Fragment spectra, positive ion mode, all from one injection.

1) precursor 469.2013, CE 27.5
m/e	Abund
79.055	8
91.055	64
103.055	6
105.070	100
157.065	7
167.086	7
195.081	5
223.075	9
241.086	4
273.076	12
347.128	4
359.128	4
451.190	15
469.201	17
Tentative composition C30H29O5+. (p = 0.84).
Fragment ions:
  469.201: precursor
  451.190: C30H27O4+ (H2O lost)
  359.128: C23H19O4+
  273.076: C15H13O5+
  241.086: C15H13O3+
  223.075: C15H11O2+
  195.081: C14H11O+
  167.086: C13H11+
  157.065: C11H9O+
  105.070: C8H9+
  103.055: C8H7+
  91.055: C7H7+
  79.055: C6H7+

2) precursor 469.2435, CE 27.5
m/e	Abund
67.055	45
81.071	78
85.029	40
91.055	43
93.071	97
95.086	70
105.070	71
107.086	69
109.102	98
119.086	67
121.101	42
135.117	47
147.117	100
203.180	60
Ion formula C24H37O9+; adduct and structure open. (p = 0.98).
Fragment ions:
  203.180: C15H23+
  147.117: C11H15+
  135.117: C10H15+
  121.101: C9H13+
  119.086: C9H11+
  109.102: C8H13+
  107.086: C8H11+
  105.070: C8H9+
  95.086: C7H11+
  93.071: C7H9+
  91.055: C7H7+
  85.029: C4H5O2+
  81.071: C6H9+
  67.055: C5H7+

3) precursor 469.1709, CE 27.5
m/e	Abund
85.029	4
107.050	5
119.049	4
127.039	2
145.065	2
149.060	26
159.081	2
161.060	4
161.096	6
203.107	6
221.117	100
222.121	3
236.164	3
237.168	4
Ion formula C22H29O11+; adduct and structure open. (p = 0.97).
Fragment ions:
  221.117: C13H17O3+
  203.107: C13H15O2+
  161.096: C11H13O+
  161.060: C10H9O2+
  149.060: C9H9O2+
  107.050: C7H7O+
  85.029: C4H5O2+

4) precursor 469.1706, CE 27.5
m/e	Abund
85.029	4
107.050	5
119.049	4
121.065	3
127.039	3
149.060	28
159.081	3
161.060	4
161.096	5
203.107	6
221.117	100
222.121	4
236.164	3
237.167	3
Ion formula C22H29O11+; adduct and structure open. (p = 0.97).
Fragment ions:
  221.117: C13H17O3+
  203.107: C13H15O2+
  161.096: C11H13O+
  161.060: C10H9O2+
  149.060: C9H9O2+
  107.050: C7H7O+
  85.029: C4H5O2+

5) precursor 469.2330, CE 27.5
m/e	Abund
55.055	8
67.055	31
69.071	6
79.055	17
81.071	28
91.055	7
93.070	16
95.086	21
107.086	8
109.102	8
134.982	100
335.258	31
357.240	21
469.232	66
C22H39NaO7P+; most likely C22H39O7P as [M+Na]+. No structure assigned. (p = 0.95).
Fragment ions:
  469.232: precursor
  335.258: C21H35O3+
  134.982: CH5NaO4P+
  109.102: C8H13+
  107.086: C8H11+
  95.086: C7H11+
  93.070: C7H9+
  91.055: C7H7+
  81.071: C6H9+
  79.055: C6H7+
  69.071: C5H9+
  67.055: C5H7+
  55.055: C4H7+

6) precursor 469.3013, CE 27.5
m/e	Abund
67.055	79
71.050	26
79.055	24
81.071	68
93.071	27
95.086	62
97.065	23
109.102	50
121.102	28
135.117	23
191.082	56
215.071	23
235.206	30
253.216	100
C22H45O10+; most likely C22H44O10 as [M+H]+. No structure assigned. Likely class: Fatty Acyls. (p = 0.91).
Fragment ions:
  253.216: C16H29O2+
  235.206: C16H27O+
  215.071: C13H11O3+
  135.117: C10H15+
  121.102: C9H13+
  109.102: C8H13+
  97.065: C6H9O+
  95.086: C7H11+
  93.071: C7H9+
  81.071: C6H9+
  79.055: C6H7+
  71.050: C4H7O+
  67.055: C5H7+

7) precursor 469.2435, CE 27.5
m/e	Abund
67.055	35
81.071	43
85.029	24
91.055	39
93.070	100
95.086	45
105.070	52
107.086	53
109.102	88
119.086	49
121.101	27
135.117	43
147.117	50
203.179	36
Ion formula C24H37O9+; adduct and structure open. (p = 0.98).
Fragment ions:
  203.179: C15H23+
  147.117: C11H15+
  135.117: C10H15+
  121.101: C9H13+
  119.086: C9H11+
  109.102: C8H13+
  107.086: C8H11+
  105.070: C8H9+
  95.086: C7H11+
  93.070: C7H9+
  91.055: C7H7+
  85.029: C4H5O2+
  81.071: C6H9+
  67.055: C5H7+

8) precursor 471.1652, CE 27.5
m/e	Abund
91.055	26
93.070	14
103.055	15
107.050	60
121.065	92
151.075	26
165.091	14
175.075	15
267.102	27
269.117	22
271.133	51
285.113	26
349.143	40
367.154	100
Tentative composition C25H27O9+. (p = 0.78).
Fragment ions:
  367.154: C22H23O5+
  349.143: C22H21O4+
  285.113: C17H17O4+
  271.133: C17H19O3+
  269.117: C17H17O3+
  267.102: C17H15O3+
  175.075: C11H11O2+
  165.091: C10H13O2+
  151.075: C9H11O2+
  121.065: C8H9O+
  107.050: C7H7O+
  103.055: C8H7+
  93.070: C7H9+
  91.055: C7H7+

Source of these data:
Source given for the study: Stemona japonica
Mass spectrometer: Q Exactive
Project: Reference metabolome of Stemona japonica, several tissues, redundant spectra removed
